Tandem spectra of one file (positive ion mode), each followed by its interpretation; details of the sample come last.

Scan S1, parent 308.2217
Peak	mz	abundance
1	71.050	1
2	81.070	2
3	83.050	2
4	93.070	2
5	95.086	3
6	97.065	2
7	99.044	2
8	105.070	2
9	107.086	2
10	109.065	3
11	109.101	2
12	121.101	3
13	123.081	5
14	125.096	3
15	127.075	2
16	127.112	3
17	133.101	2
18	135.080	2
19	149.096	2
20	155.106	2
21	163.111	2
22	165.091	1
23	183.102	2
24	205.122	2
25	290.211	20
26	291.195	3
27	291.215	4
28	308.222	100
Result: The ion is C18H30NO3+. Confidence 1.00. Elutes at 3.5 min.
Peak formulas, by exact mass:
  71.050 C4H7O+
  81.070 C6H9+
  83.050 C5H7O+
  93.070 C7H9+
  95.086 C7H11+
  97.065 C6H9O+
  99.044 C5H7O2+
  105.070 C8H9+
  107.086 C8H11+
  109.065 C7H9O+
  109.101 C8H13+
  121.101 C9H13+
  123.081 C8H11O+
  125.096 C8H13O+
  127.075 C7H11O2+
  127.112 C8H15O+
  133.101 C10H13+
  135.080 C9H11O+
  149.096 C10H13O+
  155.106 C9H15O2+
  163.111 C11H15O+
  165.091 C10H13O2+
  183.102 C10H15O3+
  205.122 C13H17O2+
  290.211 C18H28NO2+ loss of H2O
  291.195 C18H27O3+ loss of NH3
  308.222 C18H30NO3+ (precursor)

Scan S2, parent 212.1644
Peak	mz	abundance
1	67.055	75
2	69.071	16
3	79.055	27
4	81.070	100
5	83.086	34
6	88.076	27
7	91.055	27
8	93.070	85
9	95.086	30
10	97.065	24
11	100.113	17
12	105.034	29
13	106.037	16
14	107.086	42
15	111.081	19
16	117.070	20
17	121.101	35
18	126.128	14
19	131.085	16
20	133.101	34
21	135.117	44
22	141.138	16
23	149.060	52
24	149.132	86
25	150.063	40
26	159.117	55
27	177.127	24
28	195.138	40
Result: The ion is C12H22NO2+. Confidence 1.00. Elutes at 3.5 min.
Peak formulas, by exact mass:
  67.055 C5H7+
  69.071 C5H9+
  79.055 C6H7+
  81.070 C6H9+
  83.086 C6H11+
  91.055 C7H7+
  93.070 C7H9+
  95.086 C7H11+
  97.065 C6H9O+
  105.034 C7H5O+
  107.086 C8H11+
  111.081 C7H11O+
  117.070 C9H9+ loss of C3H13NO2
  121.101 C9H13+ loss of C3H9NO2
  131.085 C10H11+ loss of C2H11NO2
  133.101 C10H13+ loss of C2H9NO2
  135.117 C10H15+ loss of C2H7NO2
  149.132 C11H17+ loss of CH5NO2
  159.117 C12H15+ loss of 2 H2O + NH3
  177.127 C12H17O+ loss of H2O + NH3
  195.138 C12H19O2+ loss of NH3

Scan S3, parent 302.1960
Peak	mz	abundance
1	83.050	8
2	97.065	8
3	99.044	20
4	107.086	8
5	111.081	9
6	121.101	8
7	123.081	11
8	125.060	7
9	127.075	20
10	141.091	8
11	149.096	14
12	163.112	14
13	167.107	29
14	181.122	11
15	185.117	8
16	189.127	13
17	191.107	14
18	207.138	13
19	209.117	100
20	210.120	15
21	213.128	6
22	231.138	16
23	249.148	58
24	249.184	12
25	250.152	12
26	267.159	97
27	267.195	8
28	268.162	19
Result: C15H28NO5+; most likely C15H24O5 as [M+NH4]+. No structure assigned. Confidence 0.98. Elutes at 3.0 min.
Peak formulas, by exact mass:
  83.050 C5H7O+
  97.065 C6H9O+
  99.044 C5H7O2+
  107.086 C8H11+
  111.081 C7H11O+
  121.101 C9H13+
  123.081 C8H11O+
  125.060 C7H9O2+
  127.075 C7H11O2+
  141.091 C8H13O2+
  149.096 C10H13O+
  163.112 C11H15O+
  167.107 C10H15O2+
  181.122 C11H17O2+
  185.117 C10H17O3+
  189.127 C13H17O+
  191.107 C12H15O2+
  207.138 C13H19O2+ loss of C2H9NO3
  209.117 C12H17O3+ loss of C3H11NO2
  213.128 C15H17O+ loss of H11NO4
  231.138 C15H19O2+ loss of H9NO3
  249.148 C15H21O3+ loss of 2 H2O + NH3
  267.159 C15H23O4+ loss of H2O + NH3

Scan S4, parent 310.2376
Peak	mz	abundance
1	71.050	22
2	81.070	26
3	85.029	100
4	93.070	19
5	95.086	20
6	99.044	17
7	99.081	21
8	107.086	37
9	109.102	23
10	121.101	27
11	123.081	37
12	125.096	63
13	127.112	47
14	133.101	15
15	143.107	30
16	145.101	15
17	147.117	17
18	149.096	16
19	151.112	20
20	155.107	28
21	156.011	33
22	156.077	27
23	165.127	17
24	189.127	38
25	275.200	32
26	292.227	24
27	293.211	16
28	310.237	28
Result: The ion is C18H32NO3+. Confidence 0.99. Elutes at 3.4 min.
Peak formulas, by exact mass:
  71.050 C4H7O+
  81.070 C6H9+
  85.029 C4H5O2+
  93.070 C7H9+
  95.086 C7H11+
  99.044 C5H7O2+
  99.081 C6H11O+
  107.086 C8H11+
  109.102 C8H13+
  121.101 C9H13+
  123.081 C8H11O+
  125.096 C8H13O+
  127.112 C8H15O+
  133.101 C10H13+
  143.107 C8H15O2+
  145.101 C11H13+
  147.117 C11H15+
  149.096 C10H13O+
  151.112 C10H15O+
  155.107 C9H15O2+
  165.127 C11H17O+
  292.227 C18H30NO2+ loss of H2O
  293.211 C18H29O3+ loss of NH3
  310.237 C18H32NO3+ (precursor)

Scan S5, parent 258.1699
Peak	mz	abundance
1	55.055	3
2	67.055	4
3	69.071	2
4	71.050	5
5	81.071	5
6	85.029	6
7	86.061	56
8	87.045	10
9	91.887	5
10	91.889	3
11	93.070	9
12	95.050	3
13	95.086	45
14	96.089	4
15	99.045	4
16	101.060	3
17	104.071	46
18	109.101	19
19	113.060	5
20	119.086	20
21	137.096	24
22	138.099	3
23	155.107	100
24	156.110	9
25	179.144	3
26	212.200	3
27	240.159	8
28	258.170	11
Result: C13H24NO4+; most likely C13H23NO4 as [M+H]+. No structure assigned. Confidence 0.88. Elutes at 3.4 min.
Peak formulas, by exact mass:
  67.055 C5H7+
  71.050 C4H7O+
  81.071 C6H9+
  85.029 C4H5O2+
  86.061 C4H8NO+
  87.045 C4H7O2+
  93.070 C7H9+
  95.086 C7H11+
  104.071 C4H10NO2+
  109.101 C8H13+
  113.060 C6H9O2+
  119.086 C9H11+
  137.096 C9H13O+
  155.107 C9H15O2+
  240.159 C13H22NO3+ loss of H2O
  258.170 C13H24NO4+ (precursor)

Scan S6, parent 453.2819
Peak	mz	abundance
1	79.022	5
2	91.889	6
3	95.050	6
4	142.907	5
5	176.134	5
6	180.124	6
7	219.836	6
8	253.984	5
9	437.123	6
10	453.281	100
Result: No annotation. Elutes at 3.3 min.

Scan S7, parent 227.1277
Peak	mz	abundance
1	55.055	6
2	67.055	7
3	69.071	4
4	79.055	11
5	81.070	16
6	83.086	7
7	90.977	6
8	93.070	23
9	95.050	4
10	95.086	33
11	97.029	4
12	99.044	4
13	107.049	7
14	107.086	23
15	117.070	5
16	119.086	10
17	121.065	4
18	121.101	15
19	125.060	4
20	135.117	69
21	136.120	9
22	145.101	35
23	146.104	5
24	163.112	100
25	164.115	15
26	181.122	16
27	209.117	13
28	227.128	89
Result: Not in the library, but it fragments like Dodecanedioic acid (O=C(O)CCCCCCCCCCC(=O)O) offset by -4.0313 = -H4. 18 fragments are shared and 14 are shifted. So [M+H]+ of C12H18O4. The formula is firmer than the structure. Elutes at 3.5 min.
Peak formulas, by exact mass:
  55.055 C4H7+
  67.055 C5H7+
  69.071 C5H9+
  79.055 C6H7+
  81.070 C6H9+
  83.086 C6H11+
  93.070 C7H9+
  95.050 C6H7O+
  95.086 C7H11+
  97.029 C5H5O2+
  107.049 C7H7O+
  107.086 C8H11+
  117.070 C9H9+
  119.086 C9H11+
  121.065 C8H9O+
  121.101 C9H13+
  125.060 C7H9O2+
  135.117 C10H15+ loss of C2H4O4
  145.101 C11H13+ loss of CH6O4
  163.112 C11H15O+ loss of CH2O2 + H2O
  181.122 C11H17O2+ loss of CH2O2
  209.117 C12H17O3+ loss of H2O
  227.128 C12H19O4+ (precursor)

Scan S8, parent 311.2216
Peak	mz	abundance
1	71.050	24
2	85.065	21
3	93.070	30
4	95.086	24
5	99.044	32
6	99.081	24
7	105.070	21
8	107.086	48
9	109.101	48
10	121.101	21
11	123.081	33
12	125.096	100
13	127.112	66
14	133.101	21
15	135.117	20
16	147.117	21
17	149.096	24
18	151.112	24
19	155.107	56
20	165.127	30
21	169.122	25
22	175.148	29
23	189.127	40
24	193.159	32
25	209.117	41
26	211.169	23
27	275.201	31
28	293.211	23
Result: The ion is C18H31O4+. Confidence 1.00. Elutes at 3.5 min.
Peak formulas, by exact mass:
  71.050 C4H7O+
  85.065 C5H9O+
  93.070 C7H9+
  95.086 C7H11+
  99.044 C5H7O2+
  99.081 C6H11O+
  105.070 C8H9+
  107.086 C8H11+
  109.101 C8H13+
  121.101 C9H13+
  123.081 C8H11O+
  125.096 C8H13O+
  127.112 C8H15O+
  133.101 C10H13+
  135.117 C10H15+
  147.117 C11H15+
  149.096 C10H13O+
  151.112 C10H15O+
  155.107 C9H15O2+
  165.127 C11H17O+
  169.122 C10H17O2+
  175.148 C13H19+
  193.159 C13H21O+
  209.117 C12H17O3+
  211.169 C13H23O2+
  275.201 C18H27O2+ loss of 2 H2O

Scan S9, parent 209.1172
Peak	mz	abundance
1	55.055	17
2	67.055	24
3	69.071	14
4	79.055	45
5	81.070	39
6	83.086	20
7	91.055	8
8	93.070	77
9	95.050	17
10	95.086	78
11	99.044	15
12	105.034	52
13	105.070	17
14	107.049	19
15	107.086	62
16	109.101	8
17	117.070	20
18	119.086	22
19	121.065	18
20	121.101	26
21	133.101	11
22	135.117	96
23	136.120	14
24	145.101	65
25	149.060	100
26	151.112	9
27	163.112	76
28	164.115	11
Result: The ion is C12H17O3+. Confidence 1.00. Elutes at 3.5 min.
Peak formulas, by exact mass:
  55.055 C4H7+
  67.055 C5H7+
  69.071 C5H9+
  79.055 C6H7+
  81.070 C6H9+
  83.086 C6H11+
  91.055 C7H7+
  93.070 C7H9+
  95.050 C6H7O+
  95.086 C7H11+
  99.044 C5H7O2+
  105.034 C7H5O+
  105.070 C8H9+
  107.049 C7H7O+
  107.086 C8H11+
  109.101 C8H13+
  117.070 C9H9+ loss of C3H8O3
  119.086 C9H11+ loss of C3H6O3
  121.065 C8H9O+ loss of C4H8O2
  121.101 C9H13+ loss of C3H4O3
  133.101 C10H13+ loss of C2H4O3
  135.117 C10H15+ loss of C2H2O3
  145.101 C11H13+ loss of CH2O2 + H2O
  149.060 C9H9O2+ loss of C3H8O
  151.112 C10H15O+ loss of C2H2O2
  163.112 C11H15O+ loss of CH2O2

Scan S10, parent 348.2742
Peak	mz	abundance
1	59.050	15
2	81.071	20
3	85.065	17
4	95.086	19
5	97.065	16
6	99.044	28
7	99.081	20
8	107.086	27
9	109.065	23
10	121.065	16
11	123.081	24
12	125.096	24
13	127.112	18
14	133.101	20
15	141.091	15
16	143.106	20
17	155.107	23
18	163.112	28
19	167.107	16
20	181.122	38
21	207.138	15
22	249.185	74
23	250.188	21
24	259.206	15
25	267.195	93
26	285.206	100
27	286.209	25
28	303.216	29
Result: C18H38NO5+; most likely C18H34O5 as [M+NH4]+. No structure assigned. Confidence 0.91. Elutes at 3.1 min.
Peak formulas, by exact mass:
  59.050 C3H7O+
  81.071 C6H9+
  85.065 C5H9O+
  95.086 C7H11+
  97.065 C6H9O+
  99.044 C5H7O2+
  99.081 C6H11O+
  107.086 C8H11+
  109.065 C7H9O+
  121.065 C8H9O+
  123.081 C8H11O+
  125.096 C8H13O+
  127.112 C8H15O+
  133.101 C10H13+
  141.091 C8H13O2+
  143.106 C8H15O2+
  155.107 C9H15O2+
  163.112 C11H15O+
  167.107 C10H15O2+
  181.122 C11H17O2+
  249.185 C16H25O2+ loss of C2H13NO3
  259.206 C18H27O+ loss of H11NO4
  285.206 C16H29O4+ loss of C2H9NO

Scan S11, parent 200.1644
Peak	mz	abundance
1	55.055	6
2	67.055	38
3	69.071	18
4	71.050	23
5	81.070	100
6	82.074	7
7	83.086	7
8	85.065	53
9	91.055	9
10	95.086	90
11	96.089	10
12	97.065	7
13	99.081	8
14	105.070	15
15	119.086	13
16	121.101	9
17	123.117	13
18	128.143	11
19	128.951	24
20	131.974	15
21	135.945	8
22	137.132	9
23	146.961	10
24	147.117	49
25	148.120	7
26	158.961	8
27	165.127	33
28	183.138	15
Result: The ion is C11H22NO2+. Confidence 0.96. Elutes at 3.4 min.
Peak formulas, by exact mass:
  55.055 C4H7+
  67.055 C5H7+
  69.071 C5H9+
  71.050 C4H7O+
  81.070 C6H9+
  83.086 C6H11+
  85.065 C5H9O+
  91.055 C7H7+
  95.086 C7H11+
  97.065 C6H9O+
  99.081 C6H11O+
  105.070 C8H9+ loss of C3H13NO2
  119.086 C9H11+ loss of C2H11NO2
  121.101 C9H13+ loss of C2H9NO2
  123.117 C9H15+ loss of C2H7NO2
  137.132 C10H17+ loss of CH5NO2
  147.117 C11H15+ loss of 2 H2O + NH3
  165.127 C11H17O+ loss of H2O + NH3
  183.138 C11H19O2+ loss of NH3

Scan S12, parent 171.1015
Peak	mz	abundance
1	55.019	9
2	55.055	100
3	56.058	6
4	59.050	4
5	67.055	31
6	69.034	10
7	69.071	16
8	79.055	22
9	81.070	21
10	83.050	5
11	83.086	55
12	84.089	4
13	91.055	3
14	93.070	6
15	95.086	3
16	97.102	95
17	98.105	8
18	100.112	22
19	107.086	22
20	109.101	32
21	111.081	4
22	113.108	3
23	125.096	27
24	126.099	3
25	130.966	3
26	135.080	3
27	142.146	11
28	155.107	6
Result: C9H15O3+; most likely C9H14O3 as [M+H]+. No structure assigned. Confidence 0.75. Elutes at 3.0 min.
Peak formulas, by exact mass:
  55.019 C3H3O+
  55.055 C4H7+
  67.055 C5H7+
  69.034 C4H5O+
  69.071 C5H9+
  79.055 C6H7+ loss of C3H8O3
  81.070 C6H9+ loss of C3H6O3
  83.050 C5H7O+ loss of C4H8O2
  83.086 C6H11+ loss of C3H4O3
  93.070 C7H9+ loss of C2H6O3
  97.102 C7H13+ loss of C2H2O3
  107.086 C8H11+ loss of CH2O2 + H2O
  109.101 C8H13+ loss of CH2O3
  125.096 C8H13O+ loss of CH2O2

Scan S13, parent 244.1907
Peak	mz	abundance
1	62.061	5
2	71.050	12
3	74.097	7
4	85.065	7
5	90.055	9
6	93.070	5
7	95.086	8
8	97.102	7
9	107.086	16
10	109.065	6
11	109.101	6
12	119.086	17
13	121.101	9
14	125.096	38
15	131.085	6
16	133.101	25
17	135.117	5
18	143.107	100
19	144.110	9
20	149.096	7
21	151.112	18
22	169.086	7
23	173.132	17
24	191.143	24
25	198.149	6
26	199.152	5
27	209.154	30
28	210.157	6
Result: C13H26NO3+; most likely C13H22O3 as [M+NH4]+. No structure assigned. Confidence 0.97. Elutes at 3.3 min.
Peak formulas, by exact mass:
  71.050 C4H7O+
  85.065 C5H9O+
  93.070 C7H9+
  95.086 C7H11+
  97.102 C7H13+
  107.086 C8H11+
  109.065 C7H9O+
  109.101 C8H13+
  119.086 C9H11+
  121.101 C9H13+
  125.096 C8H13O+
  131.085 C10H11+
  133.101 C10H13+
  135.117 C10H15+
  143.107 C8H15O2+
  149.096 C10H13O+ loss of C3H13NO2
  151.112 C10H15O+ loss of C3H11NO2
  173.132 C13H17+ loss of H9NO3
  191.143 C13H19O+ loss of 2 H2O + NH3
  198.149 C11H20NO2+ loss of C2H6O
  209.154 C13H21O2+ loss of H2O + NH3

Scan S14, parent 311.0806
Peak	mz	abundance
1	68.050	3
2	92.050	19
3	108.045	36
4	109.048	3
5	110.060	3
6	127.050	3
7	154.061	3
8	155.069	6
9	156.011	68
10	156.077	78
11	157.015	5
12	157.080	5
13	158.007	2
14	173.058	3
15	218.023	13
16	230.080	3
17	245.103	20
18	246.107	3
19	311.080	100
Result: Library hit: Sulfadimethoxine; C12H14N4O4S; [M+H]+; COc1cc(NS(=O)(=O)c2ccc(N)cc2)nc(OC)n1. Ambiguous: Sulfadoxine (COc1ncnc(NS(=O)(=O)c2ccc(N)cc2)c1OC) fits too. Belongs to Benzene and substituted derivatives. Elutes at 3.4 min.
Peak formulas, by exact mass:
  92.050 C6H6N+
  108.045 C6H6NO+
  110.060 C6H8NO+
  127.050 C5H7N2O2+
  154.061 C6H8N3O2+
  156.011 C6H6NO2S+
  156.077 C6H10N3O2+
  218.023 C6H8N3O4S+ loss of C6H7N
  245.103 C12H13N4O2+ loss of H2O2S
  311.080 C12H15N4O4S+ (precursor)

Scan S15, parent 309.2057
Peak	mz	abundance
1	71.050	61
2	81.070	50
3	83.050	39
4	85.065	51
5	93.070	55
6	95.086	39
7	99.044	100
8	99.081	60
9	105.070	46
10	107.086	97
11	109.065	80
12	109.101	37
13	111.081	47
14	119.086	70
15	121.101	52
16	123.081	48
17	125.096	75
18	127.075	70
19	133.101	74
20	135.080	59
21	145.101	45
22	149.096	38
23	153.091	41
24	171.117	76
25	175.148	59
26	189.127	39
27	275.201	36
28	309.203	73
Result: Unknown. Elutes at 3.2 min.

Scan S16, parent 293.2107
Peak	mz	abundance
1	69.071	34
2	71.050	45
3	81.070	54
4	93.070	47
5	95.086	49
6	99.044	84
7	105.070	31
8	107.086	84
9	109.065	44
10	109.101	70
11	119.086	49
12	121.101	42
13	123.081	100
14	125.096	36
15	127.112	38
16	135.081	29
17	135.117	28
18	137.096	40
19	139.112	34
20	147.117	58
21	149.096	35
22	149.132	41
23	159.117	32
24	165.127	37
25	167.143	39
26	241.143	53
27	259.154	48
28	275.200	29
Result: The ion is C18H29O3+. Confidence 1.00. Elutes at 3.2 min.
Peak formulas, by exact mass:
  69.071 C5H9+
  71.050 C4H7O+
  81.070 C6H9+
  93.070 C7H9+
  95.086 C7H11+
  99.044 C5H7O2+
  105.070 C8H9+
  107.086 C8H11+
  109.065 C7H9O+
  109.101 C8H13+
  119.086 C9H11+
  121.101 C9H13+
  123.081 C8H11O+
  125.096 C8H13O+
  127.112 C8H15O+
  135.081 C9H11O+
  135.117 C10H15+
  137.096 C9H13O+
  139.112 C9H15O+
  147.117 C11H15+
  149.096 C10H13O+
  149.132 C11H17+
  159.117 C12H15+
  165.127 C11H17O+
  167.143 C11H19O+
  275.200 C18H27O2+ loss of H2O

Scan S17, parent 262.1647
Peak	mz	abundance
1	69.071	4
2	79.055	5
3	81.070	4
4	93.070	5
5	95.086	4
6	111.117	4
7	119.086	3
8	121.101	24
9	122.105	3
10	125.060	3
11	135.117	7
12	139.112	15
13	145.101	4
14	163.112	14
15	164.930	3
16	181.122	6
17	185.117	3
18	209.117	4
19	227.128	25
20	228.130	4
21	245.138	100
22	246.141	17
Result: The ion is C12H24NO5+. Confidence 1.00. Elutes at 3.1 min.
Peak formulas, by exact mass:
  79.055 C6H7+
  93.070 C7H9+
  121.101 C9H13+
  135.117 C10H15+
  139.112 C9H15O+
  163.112 C11H15O+ loss of CH9NO4
  181.122 C11H17O2+ loss of CH7NO3
  227.128 C12H19O4+ loss of H2O + NH3
  245.138 C12H21O5+ loss of NH3

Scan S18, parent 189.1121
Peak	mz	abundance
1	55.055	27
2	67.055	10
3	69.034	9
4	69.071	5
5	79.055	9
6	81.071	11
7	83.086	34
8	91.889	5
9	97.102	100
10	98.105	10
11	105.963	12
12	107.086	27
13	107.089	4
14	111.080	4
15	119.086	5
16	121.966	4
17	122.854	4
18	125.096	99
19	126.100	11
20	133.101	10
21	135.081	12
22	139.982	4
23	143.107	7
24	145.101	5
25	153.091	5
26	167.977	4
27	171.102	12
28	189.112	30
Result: [M+H]+, C9H16O4, O=C(O)CCCCCCCC(=O)O, Azelaic acid [level 2] Shorthand FA 9:1;O2. Class: Lipids and lipid-like molecules / Fatty Acyls. Elutes at 3.1 min.
Peak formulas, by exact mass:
  55.055 C4H7+
  67.055 C5H7+
  69.034 C4H5O+
  69.071 C5H9+
  79.055 C6H7+
  81.071 C6H9+
  83.086 C6H11+
  97.102 C7H13+ loss of C2H4O4
  107.086 C8H11+ loss of CH6O4
  111.080 C7H11O+ loss of C2H6O3
  125.096 C8H13O+ loss of CH2O2 + H2O
  135.081 C9H11O+ loss of 3 H2O
  143.107 C8H15O2+ loss of CH2O2
  153.091 C9H13O2+ loss of 2 H2O
  171.102 C9H15O3+ loss of H2O
  189.112 C9H17O4+ (precursor)

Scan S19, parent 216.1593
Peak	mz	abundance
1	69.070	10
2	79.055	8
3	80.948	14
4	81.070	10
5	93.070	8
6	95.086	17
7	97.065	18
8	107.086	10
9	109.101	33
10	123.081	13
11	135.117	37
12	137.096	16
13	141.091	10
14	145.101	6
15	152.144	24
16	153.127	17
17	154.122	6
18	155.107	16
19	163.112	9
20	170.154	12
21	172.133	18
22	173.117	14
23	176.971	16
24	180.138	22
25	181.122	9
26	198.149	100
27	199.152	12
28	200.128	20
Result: C11H22NO3+; most likely C11H21NO3 as [M+H]+. No structure assigned. Confidence 0.85. Elutes at 3.2 min.
Peak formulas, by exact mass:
  69.070 C5H9+
  79.055 C6H7+
  81.070 C6H9+
  93.070 C7H9+
  95.086 C7H11+
  97.065 C6H9O+
  107.086 C8H11+
  109.101 C8H13+
  123.081 C8H11O+ loss of C3H11NO2
  135.117 C10H15+ loss of CH7NO3
  137.096 C9H13O+ loss of C2H9NO2
  141.091 C8H13O2+ loss of C3H9NO
  145.101 C11H13+ loss of H9NO3
  152.144 C10H18N+ loss of CH2O2 + H2O
  153.127 C10H17O+ loss of CH5NO2
  154.122 C9H16NO+ loss of C2H6O2
  155.107 C9H15O2+ loss of C2H7NO
  163.112 C11H15O+ loss of 2 H2O + NH3
  170.154 C10H20NO+ loss of CH2O2
  172.133 C9H18NO2+ loss of C2H4O
  173.117 C9H17O3+ loss of C2H5N
  180.138 C11H18NO+ loss of 2 H2O
  181.122 C11H17O2+ loss of H2O + NH3
  198.149 C11H20NO2+ loss of H2O
  200.128 C10H18NO3+ loss of CH4
Chance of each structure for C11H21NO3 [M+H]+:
  11-amino-11-oxoundecanoic acid, NC(=O)CCCCCCCCCC(=O)O (in silico) 0.17
  something else 0.83

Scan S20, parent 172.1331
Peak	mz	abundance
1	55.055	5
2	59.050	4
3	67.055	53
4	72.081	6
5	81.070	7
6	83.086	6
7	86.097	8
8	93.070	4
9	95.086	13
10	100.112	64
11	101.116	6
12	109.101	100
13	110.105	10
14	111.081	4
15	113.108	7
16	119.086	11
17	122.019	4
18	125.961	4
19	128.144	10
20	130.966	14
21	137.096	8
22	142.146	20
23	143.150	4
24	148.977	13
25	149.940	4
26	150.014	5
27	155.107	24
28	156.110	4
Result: The ion is C9H18NO2+. Confidence 1.00. Elutes at 3.1 min.
Peak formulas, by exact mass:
  55.055 C4H7+
  67.055 C5H7+
  81.070 C6H9+ loss of C3H9NO2
  83.086 C6H11+ loss of C3H7NO2
  93.070 C7H9+ loss of C2H9NO2
  95.086 C7H11+ loss of C2H7NO2
  109.101 C8H13+ loss of CH5NO2
  111.081 C7H11O+ loss of C2H7NO
  119.086 C9H11+ loss of 2 H2O + NH3
  137.096 C9H13O+ loss of H2O + NH3
  155.107 C9H15O2+ loss of NH3

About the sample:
Organism: Homo sapiens
Instrument: Q Exactive
Study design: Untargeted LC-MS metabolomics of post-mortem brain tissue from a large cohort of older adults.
Sample metadata: material: brain tissue
Title: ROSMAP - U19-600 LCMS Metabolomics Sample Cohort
